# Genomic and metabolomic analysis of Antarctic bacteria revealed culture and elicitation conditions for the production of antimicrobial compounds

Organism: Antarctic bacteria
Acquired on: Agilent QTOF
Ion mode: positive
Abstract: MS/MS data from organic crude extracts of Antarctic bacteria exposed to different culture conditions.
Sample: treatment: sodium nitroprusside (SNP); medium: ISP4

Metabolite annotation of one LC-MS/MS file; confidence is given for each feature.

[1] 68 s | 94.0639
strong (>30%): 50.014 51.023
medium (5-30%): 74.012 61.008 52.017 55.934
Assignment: Composition C6H8N+; not identified further. Class: Benzene and substituted derivatives. (p = 0.99).
Fragment ions: m/z 51.023 C4H3+ loss of C2H5N

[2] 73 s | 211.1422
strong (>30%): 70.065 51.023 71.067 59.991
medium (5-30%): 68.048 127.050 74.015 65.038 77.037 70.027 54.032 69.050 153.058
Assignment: Ion C11H19N2O2+, likely [M+H]+ of C11H18N2O2; structure open. Class: Carboxylic acids and derivatives. (p = 0.94).
Ranked candidates for C11H18N2O2 [M+H]+: 49% Cyclo(proline-leucine), CC(C)CC1NC(=O)C2CCCN2C1=O | 51% none of these
Fragment ions: m/z 127.050 C5H7N2O2+ loss of C6H12 | m/z 77.037 C6H5+ loss of C5H14N2O2 | m/z 70.065 C4H8N+ loss of C7H11NO2 | m/z 70.027 C3H4NO+ loss of C8H15NO | m/z 68.048 C4H6N+ loss of C7H13NO2 | m/z 65.038 C5H5+ loss of C6H14N2O2 | m/z 51.023 C4H3+ loss of C7H16N2O2

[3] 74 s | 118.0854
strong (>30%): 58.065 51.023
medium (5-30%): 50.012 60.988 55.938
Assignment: Composition C5H12NO2+; not identified further. (p = 0.98).
Fragment ions: m/z 58.065 C3H8N+ loss of C2H4O2 | m/z 51.023 C4H3+ loss of CH9NO2

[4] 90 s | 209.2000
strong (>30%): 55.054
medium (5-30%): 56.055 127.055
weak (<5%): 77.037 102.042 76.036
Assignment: Composition C13H25N2+; not identified further. (p = 0.98).
Ranked candidates for C13H24N2 [M+H]+: 14% N,N'-dicyclohexylmethanimidamide, C(=NC1CCCCC1)NC1CCCCC1 | 86% none of these
Fragment ions: m/z 77.037 C6H5+ loss of C7H20N2 | m/z 55.054 C4H7+ loss of C9H18N2

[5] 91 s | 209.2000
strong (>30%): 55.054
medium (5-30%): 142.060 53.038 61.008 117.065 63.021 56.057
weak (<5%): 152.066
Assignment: Composition C13H25N2+; not identified further. (p = 0.98).
Ranked candidates for C13H24N2 [M+H]+: 14% N,N'-dicyclohexylmethanimidamide, C(=NC1CCCCC1)NC1CCCCC1 | 86% none of these
Fragment ions: m/z 63.021 C5H3+ loss of C8H22N2 | m/z 55.054 C4H7+ loss of C9H18N2 | m/z 53.038 C4H5+ loss of C9H20N2

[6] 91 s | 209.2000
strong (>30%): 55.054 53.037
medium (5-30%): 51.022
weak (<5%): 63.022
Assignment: Composition C13H25N2+; not identified further. (p = 0.99).
Ranked candidates for C13H24N2 [M+H]+: 12% N,N'-dicyclohexylmethanimidamide, C(=NC1CCCCC1)NC1CCCCC1 | 88% none of these
Fragment ions: m/z 55.054 C4H7+ loss of C9H18N2 | m/z 53.037 C4H5+ loss of C9H20N2 | m/z 51.022 C4H3+ loss of C9H22N2

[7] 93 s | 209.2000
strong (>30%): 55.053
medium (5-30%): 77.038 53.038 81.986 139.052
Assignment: Composition C13H25N2+; not identified further. (p = 0.99).
Fragment ions: m/z 77.038 C6H5+ loss of C7H20N2 | m/z 55.053 C4H7+ loss of C9H18N2 | m/z 53.038 C4H5+ loss of C9H20N2

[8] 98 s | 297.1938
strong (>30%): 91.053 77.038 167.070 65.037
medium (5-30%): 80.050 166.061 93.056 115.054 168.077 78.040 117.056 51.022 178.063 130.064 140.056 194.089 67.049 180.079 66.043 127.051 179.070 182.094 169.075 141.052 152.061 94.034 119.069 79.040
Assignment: Ion C19H25N2O+, likely [M+H]+ of C19H24N2O; structure open. (p = 0.90).
Fragment ions: m/z 182.094 C13H12N+ loss of C6H13NO | m/z 180.079 C13H10N+ loss of C6H15NO | m/z 130.064 C9H8N+ loss of C10H17NO | m/z 115.054 C9H7+ loss of C10H18N2O | m/z 91.053 C7H7+ | m/z 80.050 C5H6N+ | m/z 77.038 C6H5+ | m/z 65.037 C5H5+ | m/z 51.022 C4H3+

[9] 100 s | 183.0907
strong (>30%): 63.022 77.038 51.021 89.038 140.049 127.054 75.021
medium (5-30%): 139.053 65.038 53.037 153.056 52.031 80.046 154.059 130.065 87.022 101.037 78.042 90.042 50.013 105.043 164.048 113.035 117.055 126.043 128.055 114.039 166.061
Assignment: Ion C12H11N2+, likely [M+H]+ of C12H10N2; structure open. (p = 0.97).
Ranked candidates for C12H10N2 [M+H]+: 7% 5,10-dihydrophenazine, c1ccc2c(c1)Nc1ccccc1N2 | 5% 9H-carbazol-3-amine, Nc1ccc2[nH]c3ccccc3c2c1 | 88% none of these
Fragment ions: m/z 140.049 C10H6N+ loss of C2H5N | m/z 139.053 C11H7+ loss of CH4N2 | m/z 130.065 C9H8N+ loss of C3H3N | m/z 127.054 C10H7+ loss of C2H4N2 | m/z 105.043 C6H5N2+ loss of C6H6 | m/z 101.037 C8H5+ loss of C4H6N2 | m/z 89.038 C7H5+ loss of C5H6N2 | m/z 77.038 C6H5+ loss of C6H6N2 | m/z 65.038 C5H5+ loss of C7H6N2 | m/z 63.022 C5H3+ loss of C7H8N2 | m/z 51.021 C4H3+ loss of C8H8N2

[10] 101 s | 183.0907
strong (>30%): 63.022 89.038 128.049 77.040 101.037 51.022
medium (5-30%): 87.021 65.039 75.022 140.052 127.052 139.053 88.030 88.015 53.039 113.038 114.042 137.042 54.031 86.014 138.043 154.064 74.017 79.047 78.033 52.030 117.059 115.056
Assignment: Ion C12H11N2+, likely [M+H]+ of C12H10N2; structure open. (p = 0.97).
Ranked candidates for C12H10N2 [M+H]+: 7% 5,10-dihydrophenazine, c1ccc2c(c1)Nc1ccccc1N2 | 5% 9H-carbazol-3-amine, Nc1ccc2[nH]c3ccccc3c2c1 | 88% none of these
Fragment ions: m/z 154.064 C11H8N+ loss of CH3N | m/z 139.053 C11H7+ loss of CH4N2 | m/z 128.049 C9H6N+ loss of C3H5N | m/z 113.038 C9H5+ loss of C3H6N2 | m/z 101.037 C8H5+ loss of C4H6N2 | m/z 89.038 C7H5+ loss of C5H6N2 | m/z 78.033 C5H4N+ loss of C7H7N | m/z 77.040 C6H5+ loss of C6H6N2 | m/z 65.039 C5H5+ loss of C7H6N2 | m/z 63.022 C5H3+ loss of C7H8N2 | m/z 53.039 C4H5+ loss of C8H6N2 | m/z 51.022 C4H3+ loss of C8H8N2

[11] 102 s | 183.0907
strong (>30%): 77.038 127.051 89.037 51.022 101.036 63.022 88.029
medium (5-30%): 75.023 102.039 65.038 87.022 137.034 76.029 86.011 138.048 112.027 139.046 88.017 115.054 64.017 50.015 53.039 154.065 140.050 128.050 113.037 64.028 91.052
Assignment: Ion C12H11N2+, likely [M+H]+ of C12H10N2; structure open. (p = 0.94).
Ranked candidates for C12H10N2 [M+H]+: 20% 5,10-dihydrophenazine, c1ccc2c(c1)Nc1ccccc1N2 | 5% 9H-carbazol-3-amine, Nc1ccc2[nH]c3ccccc3c2c1 | 75% none of these
Fragment ions: m/z 154.065 C11H8N+ loss of CH3N | m/z 140.050 C10H6N+ loss of C2H5N | m/z 128.050 C9H6N+ loss of C3H5N | m/z 115.054 C9H7+ loss of C3H4N2 | m/z 113.037 C9H5+ loss of C3H6N2 | m/z 89.037 C7H5+ loss of C5H6N2 | m/z 77.038 C6H5+ loss of C6H6N2 | m/z 65.038 C5H5+ loss of C7H6N2 | m/z 64.017 C4H2N+ loss of C8H9N | m/z 63.022 C5H3+ loss of C7H8N2 | m/z 53.039 C4H5+ loss of C8H6N2 | m/z 51.022 C4H3+ loss of C8H8N2

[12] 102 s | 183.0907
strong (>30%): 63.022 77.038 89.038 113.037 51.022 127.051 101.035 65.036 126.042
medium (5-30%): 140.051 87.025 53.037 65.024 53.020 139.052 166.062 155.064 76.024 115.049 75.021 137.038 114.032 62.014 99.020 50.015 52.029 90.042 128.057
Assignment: Ion C12H11N2+, likely [M+H]+ of C12H10N2; structure open. (p = 0.97).
Fragment ions: m/z 139.052 C11H7+ loss of CH4N2 | m/z 113.037 C9H5+ loss of C3H6N2 | m/z 89.038 C7H5+ loss of C5H6N2 | m/z 77.038 C6H5+ loss of C6H6N2 | m/z 63.022 C5H3+ loss of C7H8N2 | m/z 53.037 C4H5+ loss of C8H6N2 | m/z 51.022 C4H3+ loss of C8H8N2

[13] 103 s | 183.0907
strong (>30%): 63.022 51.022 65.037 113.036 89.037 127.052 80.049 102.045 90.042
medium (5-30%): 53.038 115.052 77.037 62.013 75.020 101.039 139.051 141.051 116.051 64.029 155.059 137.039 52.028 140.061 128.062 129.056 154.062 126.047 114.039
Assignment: Ion C12H11N2+, likely [M+H]+ of C12H10N2; structure open. (p = 0.95).
Ranked candidates for C12H10N2 [M+H]+: 7% 5,10-dihydrophenazine, c1ccc2c(c1)Nc1ccccc1N2 | 5% 9H-carbazol-3-amine, Nc1ccc2[nH]c3ccccc3c2c1 | 88% none of these
Fragment ions: m/z 155.059 C10H7N2+ loss of C2H4 | m/z 101.039 C8H5+ loss of C4H6N2 | m/z 89.037 C7H5+ loss of C5H6N2 | m/z 80.049 C5H6N+ loss of C7H5N | m/z 77.037 C6H5+ loss of C6H6N2 | m/z 63.022 C5H3+ loss of C7H8N2 | m/z 53.038 C4H5+ loss of C8H6N2 | m/z 51.022 C4H3+ loss of C8H8N2

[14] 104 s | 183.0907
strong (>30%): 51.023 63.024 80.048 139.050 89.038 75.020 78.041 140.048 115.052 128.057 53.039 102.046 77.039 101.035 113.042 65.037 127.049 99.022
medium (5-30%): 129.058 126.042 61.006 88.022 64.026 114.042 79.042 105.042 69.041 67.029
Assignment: Ion C12H11N2+, likely [M+H]+ of C12H10N2; structure open. (p = 0.92).
Ranked candidates for C12H10N2 [M+H]+: 10% 5,10-dihydrophenazine, c1ccc2c(c1)Nc1ccccc1N2 | 90% none of these
Fragment ions: m/z 140.048 C10H6N+ loss of C2H5N | m/z 89.038 C7H5+ loss of C5H6N2 | m/z 80.048 C5H6N+ loss of C7H5N | m/z 77.039 C6H5+ loss of C6H6N2 | m/z 67.029 C3H3N2+ loss of C9H8 | m/z 65.037 C5H5+ loss of C7H6N2 | m/z 63.024 C5H3+ loss of C7H8N2 | m/z 53.039 C4H5+ loss of C8H6N2 | m/z 51.023 C4H3+ loss of C8H8N2

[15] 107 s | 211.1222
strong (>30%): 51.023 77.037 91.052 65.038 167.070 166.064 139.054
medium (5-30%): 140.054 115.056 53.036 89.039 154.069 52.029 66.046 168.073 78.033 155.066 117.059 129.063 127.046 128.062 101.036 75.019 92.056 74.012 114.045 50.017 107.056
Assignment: Ion C14H15N2+, likely [M+H]+ of C14H14N2; structure open. (p = 0.88).
Ranked candidates for C14H14N2 [M+H]+: 7% N,N-diphenylaziridin-1-amine, c1ccc(N(c2ccccc2)N2CC2)cc1 | 5% 2-ethenyl-1,1-diphenylhydrazine, C=CNN(c1ccccc1)c1ccccc1 | 88% none of these
Fragment ions: m/z 166.064 C12H8N+ loss of C2H7N | m/z 139.054 C11H7+ loss of C3H8N2 | m/z 91.052 C7H7+ loss of C7H8N2 | m/z 89.039 C7H5+ loss of C7H10N2 | m/z 78.033 C5H4N+ loss of C9H11N | m/z 77.037 C6H5+ loss of C8H10N2 | m/z 65.038 C5H5+ loss of C9H10N2 | m/z 51.023 C4H3+ loss of C10H12N2

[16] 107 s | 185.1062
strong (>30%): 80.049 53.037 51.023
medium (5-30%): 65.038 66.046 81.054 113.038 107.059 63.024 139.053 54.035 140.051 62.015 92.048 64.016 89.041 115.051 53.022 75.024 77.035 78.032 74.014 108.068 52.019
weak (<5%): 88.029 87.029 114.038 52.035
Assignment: Ion C12H13N2+, likely [M+H]+ of C12H12N2; structure open. (p = 0.98).
Fragment ions: m/z 140.051 C10H6N+ loss of C2H7N | m/z 139.053 C11H7+ loss of CH6N2 | m/z 113.038 C9H5+ loss of C3H8N2 | m/z 107.059 C6H7N2+ loss of C6H6 | m/z 92.048 C6H6N+ loss of C6H7N | m/z 80.049 C5H6N+ loss of C7H7N | m/z 78.032 C5H4N+ loss of C7H9N | m/z 65.038 C5H5+ loss of C7H8N2 | m/z 63.024 C5H3+ loss of C7H10N2 | m/z 54.035 C3H4N+ loss of C9H9N | m/z 53.037 C4H5+ loss of C8H8N2 | m/z 52.019 C3H2N+ loss of C9H11N | m/z 51.023 C4H3+ loss of C8H10N2

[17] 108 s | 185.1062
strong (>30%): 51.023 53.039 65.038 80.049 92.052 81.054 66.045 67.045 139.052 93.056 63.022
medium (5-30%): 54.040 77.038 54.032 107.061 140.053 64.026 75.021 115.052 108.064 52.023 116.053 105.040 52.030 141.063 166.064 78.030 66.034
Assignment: Ion C12H13N2+, likely [M+H]+ of C12H12N2; structure open. (p = 0.97).
Fragment ions: m/z 139.052 C11H7+ loss of CH6N2 | m/z 107.061 C6H7N2+ loss of C6H6 | m/z 80.049 C5H6N+ loss of C7H7N | m/z 77.038 C6H5+ loss of C6H8N2 | m/z 66.034 C4H4N+ loss of C8H9N | m/z 65.038 C5H5+ loss of C7H8N2 | m/z 63.022 C5H3+ loss of C7H10N2 | m/z 54.032 C3H4N+ loss of C9H9N | m/z 53.039 C4H5+ loss of C8H8N2 | m/z 51.023 C4H3+ loss of C8H10N2

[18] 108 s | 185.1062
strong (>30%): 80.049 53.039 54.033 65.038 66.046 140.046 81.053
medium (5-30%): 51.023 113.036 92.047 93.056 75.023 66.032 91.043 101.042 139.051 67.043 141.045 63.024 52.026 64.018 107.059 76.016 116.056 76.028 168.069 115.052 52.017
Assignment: Ion C12H13N2+, likely [M+H]+ of C12H12N2; structure open. (p = 0.95).
Fragment ions: m/z 141.045 C9H5N2+ loss of C3H8 | m/z 107.059 C6H7N2+ loss of C6H6 | m/z 80.049 C5H6N+ loss of C7H7N | m/z 65.038 C5H5+ loss of C7H8N2 | m/z 64.018 C4H2N+ loss of C8H11N | m/z 63.024 C5H3+ loss of C7H10N2 | m/z 54.033 C3H4N+ loss of C9H9N | m/z 53.039 C4H5+ loss of C8H8N2 | m/z 52.017 C3H2N+ loss of C9H11N | m/z 51.023 C4H3+ loss of C8H10N2

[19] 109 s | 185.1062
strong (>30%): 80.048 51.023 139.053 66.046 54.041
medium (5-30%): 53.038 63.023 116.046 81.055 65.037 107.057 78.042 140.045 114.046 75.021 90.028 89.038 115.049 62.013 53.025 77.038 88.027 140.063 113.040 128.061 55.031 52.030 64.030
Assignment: Ion C12H13N2+, likely [M+H]+ of C12H12N2; structure open. (p = 0.97).
Fragment ions: m/z 139.053 C11H7+ loss of CH6N2 | m/z 113.040 C9H5+ loss of C3H8N2 | m/z 89.038 C7H5+ loss of C5H8N2 | m/z 80.048 C5H6N+ loss of C7H7N | m/z 77.038 C6H5+ loss of C6H8N2 | m/z 65.037 C5H5+ loss of C7H8N2 | m/z 63.023 C5H3+ loss of C7H10N2 | m/z 53.038 C4H5+ loss of C8H8N2 | m/z 51.023 C4H3+ loss of C8H10N2

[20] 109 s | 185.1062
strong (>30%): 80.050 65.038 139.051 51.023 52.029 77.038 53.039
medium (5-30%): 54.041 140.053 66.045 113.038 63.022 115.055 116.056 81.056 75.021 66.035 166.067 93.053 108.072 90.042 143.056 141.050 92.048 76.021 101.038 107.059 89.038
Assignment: Ion C12H13N2+, likely [M+H]+ of C12H12N2; structure open. (p = 0.98).
Fragment ions: m/z 115.055 C9H7+ loss of C3H6N2 | m/z 113.038 C9H5+ loss of C3H8N2 | m/z 107.059 C6H7N2+ loss of C6H6 | m/z 101.038 C8H5+ loss of C4H8N2 | m/z 92.048 C6H6N+ loss of C6H7N | m/z 89.038 C7H5+ loss of C5H8N2 | m/z 80.050 C5H6N+ loss of C7H7N | m/z 77.038 C6H5+ loss of C6H8N2 | m/z 66.035 C4H4N+ loss of C8H9N | m/z 65.038 C5H5+ loss of C7H8N2 | m/z 63.022 C5H3+ loss of C7H10N2 | m/z 53.039 C4H5+ loss of C8H8N2 | m/z 51.023 C4H3+ loss of C8H10N2
